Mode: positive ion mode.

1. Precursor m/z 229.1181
(70.065,21.9) [C4H8N+],(72.081,40.5) [C4H10N+],(84.044,31.4) [C4H6NO+],(118.086,27.7) [C5H12NO2+],(142.086,18.1) [C7H12NO2+],(175.087,24.8) [C10H11N2O+],(183.113,44.5) [C9H15N2O2+],(193.098,36.5) [C10H13N2O2+],(211.108,42.3) [C10H15N2O3+],(229.118,100.0) [precursor]
Result: Composition C10H17N2O4+; not identified further. Observed at 22 s.

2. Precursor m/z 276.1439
(86.096,63.9) [C5H12N+],(88.039,30.3) [C3H6NO2+],(131.082,32.8),(132.102,36.1) [C6H14NO2+],(138.055,41.9) [C7H8NO2+],(159.028,67.5),(160.031,28.4),(230.139,100.0) [C11H20NO4+],(258.134,96.0) [C12H20NO5+],(276.144,70.6) [precursor]
Result: Composition C12H22NO6+; not identified further. Observed at 23 s.

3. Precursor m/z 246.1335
(72.081,52.4) [C4H10N+],(84.044,35.9) [C4H6NO+],(86.096,87.6) [C5H12N+],(118.086,44.2) [C5H12NO2+],(131.058,28.2),(183.113,83.4),(200.129,100.0) [C10H18NO3+],(228.123,45.0) [C11H18NO4+],(229.118,42.5),(246.134,38.9) [precursor]
Result: Composition C11H20NO5+; not identified further. Observed at 24 s.

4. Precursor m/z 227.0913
(121.065,9.0) [C8H9O+],(137.060,7.5) [C8H9O2+],(149.060,15.5) [C9H9O2+],(163.087,8.9),(167.070,100.0) [C9H11O3+],(168.074,8.9),(177.055,34.3) [C10H9O3+],(181.097,8.7),(209.081,7.8) [C11H13O4+],(209.092,17.7)
Result: Likely formula C11H14O5 ([M+H]+, ion C11H15O5+). Observed at 27 s.

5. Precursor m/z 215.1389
(55.055,5.0) [C4H7+],(70.065,26.0) [C4H8N+ pyrrolinium (proline/pyrrolidine immonium)],(72.081,100.0) [C4H10N+ valine immonium],(84.081,3.5) [C5H10N+],(113.082,2.8),(116.071,45.1) [C5H10NO2+],(117.074,2.2),(118.086,3.4) [C5H12NO2+],(215.139,8.7) [precursor]
Result: C10H18N2O3, seen as [M+H]+. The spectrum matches Valylproline, CC(C)C(N)C(=O)N1CCCC1C(=O)O (MSI level 2). Observed at 25 s.

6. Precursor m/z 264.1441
(86.096,25.5) [C5H12N+],(122.071,12.9),(131.058,14.9),(182.118,14.6) [C10H16NO2+],(200.128,100.0) [C10H18NO3+],(201.132,11.5),(218.139,29.4) [C10H20NO4+],(228.123,54.7) [C11H18NO4+],(246.133,95.0) [C11H20NO5+],(247.137,14.0)
Result: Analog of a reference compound (CC(C)CC(NC(C=O)C(O)C(O)C(O)CO)C(=O)O); mass difference -30.0106, -CH2O. 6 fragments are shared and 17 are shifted. That gives C11H21NO6 ([M+H]+). The scaffold is a hypothesis. Observed at 23 s.

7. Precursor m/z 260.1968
(69.070,3.4),(84.081,17.7) [C5H10N+],(86.096,100.0) [C5H12N+],(87.100,3.1),(129.102,3.7),(130.050,5.1) [C5H8NO3+],(147.077,2.3),(148.061,19.6),(176.082,4.9),(260.197,4.4) [precursor]
Result: Likely formula C12H25N3O3 ([M+H]+, ion C12H26N3O3+). Likely class: Carboxylic acids and derivatives. Observed at 22 s.
Structure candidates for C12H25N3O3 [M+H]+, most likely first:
17% isoleucyl-lysine, CCC(C)C(N)C(=O)NC(CCCCN)C(=O)O
10% leucyllysine, CC(C)CC(N)C(=O)NC(CCCCN)C(=O)O
4% H-Lys-Leu-OH, CC(C)CC(NC(=O)C(N)CCCCN)C(=O)O
4% Lysyl-Isoleucine, CCC(C)C(NC(=O)C(N)CCCCN)C(=O)O
65% other

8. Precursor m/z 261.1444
(84.044,2.4) [C4H6NO+],(84.081,3.5) [C5H10N+],(86.096,100.0) [C5H12N+],(87.100,6.2),(130.050,4.6) [C5H8NO3+],(148.061,22.8) [C5H10NO4+],(176.082,3.5),(261.144,11.3) [precursor]
Result: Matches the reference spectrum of Leu-Glu. Formula C11H20N2O5, ion [M+H]+, structure CC(C)CC(N)C(=O)NC(CCC(=O)O)C(=O)O. The isomer Isoleucylglutamate (CCC(C)C(N)C(=O)NC(CCC(=O)O)C(=O)O) fits about as well. Observed at 23 s.

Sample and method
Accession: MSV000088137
